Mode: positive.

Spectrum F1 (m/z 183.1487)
Dominant, 50-100%	156.1381 [C9H18NO+ loss of HCN]
Major, 20-50%	183.1499 [C10H19N2O+ (precursor)]
Minor, 5-20%	157.1403
Trace, 0-5%	85.0638, 155.9205, 160.0630, 168.1223
Result: Likely formula C10H18N2O ([M+H]+, ion C10H19N2O+). Confidence 0.96. Observed at 170 s.

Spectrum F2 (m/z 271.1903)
Dominant, 50-100%	95.0844 [C7H11+], 151.1478 [C11H19+]
Major, 20-50%	81.0687 [C6H9+], 109.1002 [C8H13+]
Minor, 5-20%	99.0795 [C6H11O+], 151.1129
Trace, 0-5%	79.0568, 82.0710, 91.0525, 96.0871, 97.0978, 123.1157, 137.1311, 151.0680, 152.1532, 158.1916, 191.1778, 197.1179, 202.1008, 210.1834, 227.0697, 236.2054
Result: Likely formula C15H26O4 ([M+H]+, ion C15H27O4+). Confidence 0.91. Observed at 266 s.
Ranked candidates for C15H26O4 [M+H]+: 8% [(Z)-2-acetyloxyundec-5-enyl] acetate, CCCCCC=CCCC(COC(C)=O)OC(C)=O; 4% CC(=O)OCCC1C(C)(C)CCCC1(C)OC(C)=O; 3% CCCCCC=CCC(CCOC(C)=O)OC(C)=O (in silico); 85% none of these

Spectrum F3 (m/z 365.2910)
Dominant, 50-100%	156.1380 [C9H18NO+], 183.1487 [C10H19N2O+]
Minor, 5-20%	157.1408, 184.1521
Trace, 0-5%	85.0642, 143.0503, 185.0605, 349.1998, 363.1602
Result: The ion is C20H37N4O2+. Confidence 0.97. Observed at 171 s.

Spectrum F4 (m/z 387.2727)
Dominant, 50-100%	205.1306 [C10H18N2NaO+]
Minor, 5-20%	178.1200 [C9H17NNaO+], 206.1333
Trace, 0-5%	89.0584, 133.0871, 172.1350, 177.1112, 179.1223, 207.1334, 223.1398, 248.1182, 293.1958, 293.6941, 358.1842, 371.2272, 385.2111
Result: The ion is C20H36N4NaO2+. Confidence 0.98. Observed at 170 s.

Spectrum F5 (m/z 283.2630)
Dominant, 50-100%	83.0845 [C6H11+], 97.1000 [C7H13+], 135.1159 [C10H15+], 247.2415 [C18H31+ loss of 2 H2O], 265.2524
Major, 20-50%	81.0687 [C6H9+], 85.1006 [C6H13+], 95.0844 [C7H11+], 97.0636 [C6H9O+], 109.1003 [C8H13+], 111.0802 [C7H11O+], 111.1163 [C8H15+], 121.1003 [C9H13+], 125.0950 [C8H13O+], 139.1114 [C9H15O+], 149.1321 [C11H17+], 153.1266 [C10H17O+], 163.1476, 167.1425 [C11H19O+], 177.1625, 181.1572 [C12H21O+], 191.1787
Result: The ion is C18H35O2+. Confidence 1.00. Observed at 328 s.

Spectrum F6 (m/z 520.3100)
Dominant, 50-100%	203.1784 [C15H23+]
Major, 20-50%	91.0530 [C7H7+], 121.0998 [C9H13+], 133.0996 [C10H13+], 147.1163 [C11H15+], 184.0712 [C9H12O4+•], 263.2025, 383.2393
Minor, 5-20%	79.0543 [C6H7+], 81.0690 [C6H9+], 93.0692 [C7H9+], 95.0851 [C7H11+], 104.1070, 107.0831, 109.0995, 119.0839, 135.1177, 161.1322 [C12H17+], 204.1862, 227.2010, 443.2603 [C23H39O8+ loss of C2H7NO2], 517.2896
Result: Likely formula C25H42O10 ([M+NH4]+, ion C25H46NO10+). Confidence 0.92. Observed at 285 s.

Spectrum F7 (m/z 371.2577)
Dominant, 50-100%	371.2575 [C24H35O3+ (precursor)]
Minor, 5-20%	135.1160 [C10H15+], 147.0780, 157.1001 [C12H13+], 161.0969, 235.1683 [C15H23O2+]
Trace, 0-5%	81.0689 [C6H9+], 95.0838, 97.0634 [C6H9O+], 109.1003 [C8H13+], 119.0866, 121.1008 [C9H13+], 131.0842 [C10H11+], 133.0988, 147.1154 [C11H15+], 153.0926, 163.1107 [C11H15O+], 175.1112 [C12H15O+], 199.1479 [C15H19+], 217.1561, 346.2051, 353.2408
Result: The ion is C24H35O3+. Confidence 1.00. Observed at 286 s.

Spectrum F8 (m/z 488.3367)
Dominant, 50-100%	428.3144 [C27H42NO3+ loss of C2H4O2], 488.3370 [C29H46NO5+ (precursor)]
Major, 20-50%	271.2052 [C19H27O+]
Minor, 5-20%	121.0636 [C8H9O+], 161.1323 [C12H17+], 381.2769 [C26H37O2+], 410.3055, 429.3188, 470.3268
Trace, 0-5%	119.0838, 121.1004 [C9H13+], 123.0802 [C8H11O+], 147.0821, 157.1012 [C12H13+], 161.0961 [C11H13O+], 178.1211 [C11H16NO+], 179.1061 [C11H15O2+], 253.1946 [C19H25+], 272.2074, 382.2784, 411.3039, 430.3329
Result: Likely formula C29H45NO5 ([M+H]+, ion C29H46NO5+). Class: Steroids and steroid derivatives. Confidence 0.95. Observed at 205 s.

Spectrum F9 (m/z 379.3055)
Dominant, 50-100%	89.0595 [C4H9O2+], 133.0855 [C6H13O3+], 239.1475 [C10H23O6+]
Major, 20-50%	85.0998 [C6H13+], 177.1137
Minor, 5-20%	87.0440 [C4H7O2+], 134.0901, 151.0940, 195.1210 [C8H19O5+]
Trace, 0-5%	86.1054, 90.0618, 99.1155 [C7H15+], 107.0693 [C4H11O3+], 117.0692, 141.1618, 151.0706, 177.1584, 179.1186, 191.1503, 217.1170, 240.1507, 241.1488
Result: Likely formula C20H42O6 ([M+H]+, ion C20H43O6+). Class: Organooxygen compounds. Confidence 0.97. Observed at 288 s.
Ranked candidates for C20H42O6 [M+H]+: 43% 2-[2-[2-[2-(2-decoxyethoxy)ethoxy]ethoxy]ethoxy]ethanol, CCCCCCCCCCOCCOCCOCCOCCOCCO; 17% CCCCCCCCC(C)OCCOCCOCCOCCOCCO; 4% CCCCCCC(C)CCOCCOCCOCCOCCOCCO; 36% none of these

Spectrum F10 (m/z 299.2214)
Dominant, 50-100%	95.0845 [C7H11+], 109.1010 [C8H13+], 123.1169 [C9H15+], 179.1784 [C13H23+]
Major, 20-50%	81.0697 [C6H9+], 83.0855 [C6H11+], 110.1027, 137.1301, 279.2353
Minor, 5-20%	79.0505, 82.0725, 86.0611, 121.0983, 124.1189, 135.1140, 157.1007 [C12H13+], 165.1262 [C11H17O+], 197.1901, 203.1245, 239.2409, 257.2470, 280.2274
Result: Likely formula C17H30O4 ([M+H]+, ion C17H31O4+). Confidence 0.93. Observed at 313 s.

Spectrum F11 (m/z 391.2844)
Dominant, 50-100%	327.2679, 355.2635, 373.2733 [C24H37O3+ loss of H2O]
Major, 20-50%	147.1164 [C11H15+], 309.2572 [C23H33+ loss of CH6O4], 337.2530, 356.2665, 374.2767
Minor, 5-20%	107.0851 [C8H11+], 119.0849 [C9H11+], 121.1006 [C9H13+], 133.1012 [C10H13+], 135.1165 [C10H15+], 145.1010 [C11H13+], 159.1173, 161.1324 [C12H17+], 199.1481 [C15H19+], 201.1635 [C15H21+], 213.1634 [C16H21+], 215.1798, 328.2715, 391.2862 [C24H39O4+ (precursor)]
Result: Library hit: 12-Ketolithocholic acid; C24H38O4; [M+H]+; CC(CCC(=O)O)C1CCC2C3CCC4CC(O)CCC4(C)C3CC(=O)C12C. Stereochemistry is not determined. Compound class: Steroids and steroid derivatives. Observed at 228 s.

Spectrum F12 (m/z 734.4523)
Dominant, 50-100%	215.1271 [C11H19O4+], 734.4530 [C33H68NO16+ (precursor)]
Minor, 5-20%	89.0589 [C4H9O2+], 125.0954 [C8H13O+], 133.0861 [C6H13O3+], 177.1109 [C8H17O4+], 197.1163 [C11H17O3+], 216.1305, 259.1535 [C13H23O5+], 303.1784 [C15H27O6+], 391.2392 [C30H31+], 699.4177, 700.4250, 717.4286
Trace, 0-5%	221.1370 [C10H21O5+], 241.1488, 260.1600, 347.2091, 435.2564, 479.2827, 617.3904, 718.4244
Result: Likely formula C33H64O16 ([M+NH4]+, ion C33H68NO16+). Confidence 0.92. Observed at 187 s.
Ranked candidates for C33H64O16 [M+NH4]+: 19% O=C(O)CCCCCCCC(=O)OCCOCCOCCOCCOCCOCCOCCOCCOCCOCCOCCOCCO (in silico); 81% none of these

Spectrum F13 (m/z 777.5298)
Dominant, 50-100%	371.2573 [C24H35O3+], 389.2688
Major, 20-50%	325.2521 [C23H33O+], 372.2614
Minor, 5-20%	145.1010 [C11H13+], 147.1158 [C11H15+], 199.1485, 211.1477 [C16H19+], 213.1646, 307.2432, 326.2549, 335.2339 [C24H31O+], 353.2456 [C24H33O2+], 390.2697
Trace, 0-5%	159.1159 [C12H15+], 161.1320, 197.1349, 243.1383, 245.1526, 354.2520, 373.2655, 391.2758
Result: The ion is C48H73O8+. Class: Steroids and steroid derivatives. Confidence 1.00. Observed at 243 s.

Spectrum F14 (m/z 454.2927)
Dominant, 50-100%	313.2730 [C19H37O3+]
Minor, 5-20%	216.0626 [C5H15NO6P+], 282.2793, 314.2775, 393.2382 [C19H38O6P+ loss of C2H7NO], 454.2910 [C21H45NO7P+ (precursor)]
Trace, 0-5%	85.1000, 89.0590, 95.0853, 133.0850, 142.0267, 155.0097, 173.0205, 198.0528, 239.2359, 283.2833, 315.2797, 436.2791 [C21H43NO6P+ loss of H2O]
Result: lysophosphatidylethanolamine; LPE 16:0; C21H44NO7P; [M+H]+. Observed at 290 s.

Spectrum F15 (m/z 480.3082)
Dominant, 50-100%	199.1692 [C12H23O2+], 339.2880 [C21H39O3+]
Minor, 5-20%	81.0687 [C6H9+], 95.0827, 133.0867, 200.1702, 227.1999 [C14H27O2+], 308.2881, 480.3129
Trace, 0-5%	89.0589 [C4H9O2+], 97.1000, 107.0835, 119.0845, 165.0884, 303.2400, 340.2933, 341.2939, 419.2417, 425.3463, 431.1488, 462.2960, 478.2776
Result: LPE 18:1, C23H46NO7P, [M+H]+; lysophosphatidylethanolamine by its class-specific fragments. Observed at 303 s.

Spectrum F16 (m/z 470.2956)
Dominant, 50-100%	215.1272 [C11H19O4+]
Major, 20-50%	435.2581 [C21H39O9+ loss of H2O + NH3]
Minor, 5-20%	89.0586 [C4H9O2+], 125.0959 [C8H13O+], 133.0845 [C6H13O3+], 197.1165 [C11H17O3+], 216.1317, 259.1547, 303.1797, 436.2622, 470.2942 [C21H44NO10+ (precursor)]
Trace, 0-5%	87.0425, 95.0854, 97.1006, 171.0990, 177.1103, 283.1794, 345.1421, 347.2141, 391.2288, 453.2698, 454.2781
Result: Likely formula C21H40O10 ([M+NH4]+, ion C21H44NO10+). Confidence 0.93. Observed at 179 s.
Ranked candidates for C21H40O10 [M+NH4]+: 17% O=C(O)CCCCCCCC(=O)OCCOCCOCCOCCOCCOCCO (in silico); 83% none of these

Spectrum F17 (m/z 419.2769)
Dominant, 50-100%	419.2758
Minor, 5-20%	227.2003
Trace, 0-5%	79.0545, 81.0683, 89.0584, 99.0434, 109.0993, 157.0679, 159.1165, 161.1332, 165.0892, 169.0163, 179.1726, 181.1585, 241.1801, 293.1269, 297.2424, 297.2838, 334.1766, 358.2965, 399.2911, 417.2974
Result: Unknown. Observed at 328 s.

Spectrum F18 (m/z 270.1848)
Dominant, 50-100%	270.1847 [C18H24NO+ (precursor)]
Major, 20-50%	107.0488 [C7H7O+]
Minor, 5-20%	91.0542 [C7H7+]
Trace, 0-5%	92.0551, 97.0986, 105.0427, 112.0200, 116.0569, 117.0675, 118.0696, 122.0820, 135.0807 [C9H11O+], 136.1099, 145.1001 [C11H13+], 152.1059 [C9H14NO+], 157.1193, 189.1628 [C14H21+ loss of C4H3NO], 223.1301, 225.1033, 251.1227, 251.1942, 253.1440
Result: The ion is C18H24NO+. Class: Benzene and substituted derivatives. Confidence 0.99. Observed at 174 s.

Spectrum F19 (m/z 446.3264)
Dominant, 50-100%	428.3147 [C27H42NO3+ loss of H2O], 446.3253 [C27H44NO4+ (precursor)]
Major, 20-50%	161.1338, 215.1283, 271.2045 [C19H27O+]
Minor, 5-20%	89.0591, 107.0847 [C8H11+], 121.0744, 128.0706 [C6H10NO2+], 147.1185, 149.0238, 156.1034, 159.1158 [C12H15+], 193.0495 [C10H9O4+], 237.0763, 273.2188, 426.2985, 429.3163, 430.3292, 444.2272, 444.3053, 444.3810
Result: The ion is C27H44NO4+. Class: Steroids and steroid derivatives. Confidence 1.00. Observed at 190 s.

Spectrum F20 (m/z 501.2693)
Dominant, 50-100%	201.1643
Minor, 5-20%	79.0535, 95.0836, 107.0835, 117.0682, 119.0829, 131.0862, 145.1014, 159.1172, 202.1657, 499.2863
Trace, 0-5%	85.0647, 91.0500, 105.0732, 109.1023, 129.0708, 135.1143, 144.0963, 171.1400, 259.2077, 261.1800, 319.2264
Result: Unassigned. Observed at 268 s.

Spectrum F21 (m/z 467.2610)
Dominant, 50-100%	467.2617 [C23H40NaO8+ (precursor)]
Minor, 5-20%	327.2887 [C20H39O3+], 407.2414 [C23H35O6+ loss of H5NaO2]
Trace, 0-5%	81.0691 [C6H9+], 95.0848 [C7H11+], 155.0093, 163.1454, 173.0225, 199.1676 [C12H23O2+], 200.1702, 205.1946 [C15H25+], 227.2005, 287.1965 [C17H28NaO2+], 296.2935, 328.2922, 347.2207 [C21H31O4+], 353.1529, 405.2606 [C22H38NaO5+ loss of CH2O3], 408.2420, 464.2740, 465.2834, 465.3692
Result: Likely formula C23H40O8 ([M+Na]+, ion C23H40NaO8+). Confidence 0.91. Observed at 305 s.

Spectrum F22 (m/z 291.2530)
Dominant, 50-100%	89.0585, 133.0867, 151.0958 [C6H15O4+]
Major, 20-50%	85.0999 [C6H13+], 98.9764
Minor, 5-20%	90.0629, 105.0695 [C8H9+], 106.1439, 115.0479, 129.0658, 143.0782, 151.1302, 152.0947, 153.1066, 169.1031, 193.1553, 199.0923, 203.0777, 205.0079, 208.9343, 215.0964, 233.1538
Result: Likely formula C16H34O4 ([M+H]+, ion C16H35O4+). Confidence 0.95. Observed at 286 s.
Ranked candidates for C16H34O4 [M+H]+: 38% 2-[2-(2-decoxyethoxy)ethoxy]ethanol, CCCCCCCCCCOCCOCCOCCO; 62% none of these

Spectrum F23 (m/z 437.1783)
Dominant, 50-100%	377.1561 [C18H26NaO7+ loss of C2H4O2], 437.1782 [C20H30NaO9+ (precursor)]
Major, 20-50%	235.1352
Minor, 5-20%	119.0848 [C9H11+], 133.1004 [C10H13+], 142.0760 [C11H10+•], 143.1059 [C8H15O2+], 175.1117 [C12H15O+], 317.1336 [C16H22NaO5+], 365.2863, 378.1643, 379.1701 [C18H28NaO7+ loss of C2H2O2]
Trace, 0-5%	91.0542 [C7H7+], 129.0682 [C10H9+], 145.0999 [C11H13+], 157.1038, 193.1259, 199.1349, 201.0882 [C11H14NaO2+], 216.0854, 236.1372, 319.1554
Result: Likely formula C20H30O9 ([M+Na]+, ion C20H30NaO9+). Class: Carboxylic acids and derivatives. Confidence 0.92. Observed at 198 s.
Ranked candidates for C20H30O9 [M+Na]+: 11% C=C(CCOC(C)=O)CC1CC(OC(C)=O)C(OC(C)=O)C(CCOC(C)=O)O1; 9% CC(=O)OC(C)CC(CC(CC1CC2CC(CC(=O)O2)O1)OC(C)=O)OC(C)=O (in silico); 5% CC(=O)OC(C)CC(CC(CC1CC(OC(C)=O)C=CO1)OC(C)=O)OC(C)=O (in silico); 4% C=CC(CC(COC(C)=O)OC(C)=O)OC(C=C)CC(COC(C)=O)OC(C)=O; 71% none of these

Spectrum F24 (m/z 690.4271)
Dominant, 50-100%	215.1275 [C11H19O4+]
Major, 20-50%	655.3874 [C31H59O14+ loss of H2O + NH3], 690.4256 [C31H64NO15+ (precursor)]
Minor, 5-20%	89.0587 [C4H9O2+], 125.0953 [C8H13O+], 133.0850 [C6H13O3+], 177.1122 [C8H17O4+], 197.1161 [C11H17O3+], 216.1304, 259.1544 [C16H21NO2+•], 303.1781 [C15H27O6+], 347.2064, 391.2304, 656.3923, 673.3967 [C31H61O15+ loss of NH3]
Trace, 0-5%	97.1004, 221.1361, 348.2089, 435.2588, 479.2868, 523.3140, 611.3569
Result: Likely formula C31H60O15 ([M+NH4]+, ion C31H64NO15+). Confidence 0.93. Observed at 185 s.
Ranked candidates for C31H60O15 [M+NH4]+: 19% O=C(O)CCCCCCCC(=O)OCCOCCOCCOCCOCCOCCOCCOCCOCCOCCOCCO (in silico); 81% none of these

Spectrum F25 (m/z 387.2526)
Dominant, 50-100%	323.2368, 369.2417 [C24H33O3+ loss of H2O]
Major, 20-50%	351.2299 [C24H31O2+ loss of 2 H2O], 370.2450, 387.2510 [C24H35O4+ (precursor)]
Minor, 5-20%	97.0628, 105.0699 [C8H9+], 109.0649 [C7H9O+], 123.0803 [C8H11O+], 133.1006 [C10H13+], 145.1000 [C11H13+], 147.1168 [C11H15+], 161.1331, 185.1334, 187.1487, 195.1160 [C15H15+], 209.1297, 223.1445, 311.2005, 324.2386, 333.2254, 352.2309
Result: Likely formula C24H34O4 ([M+H]+, ion C24H35O4+). Class: Steroids and steroid derivatives. Confidence 0.94. Observed at 221 s.
Ranked candidates for C24H34O4 [M+H]+: 40% 3,12-Dioxochol-4-en-24-oic Acid, CC(CCC(=O)O)C1CCC2C3CCC4=CC(=O)CCC4(C)C3CC(=O)C12C; 3% CC12CCC(=O)C=C1CCC1C2CCC2(C)C1C1CCC1C2(O)CCC(=O)O; 57% none of these

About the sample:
Organism: Homo sapiens
Mass spectrometer: maXis
Preparation in this study: Fecal swab heads extracted with 90% ethanol-water, sonicated, dried and resuspended; reverse-phase C18 UHPLC on Bruker Impact HD qTOF, positive ESI, data-dependent MS/MS.
Sample: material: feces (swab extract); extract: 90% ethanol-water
Project: AMG Veg 500 09222016
Tags: fecal, American Gut, plant eaters
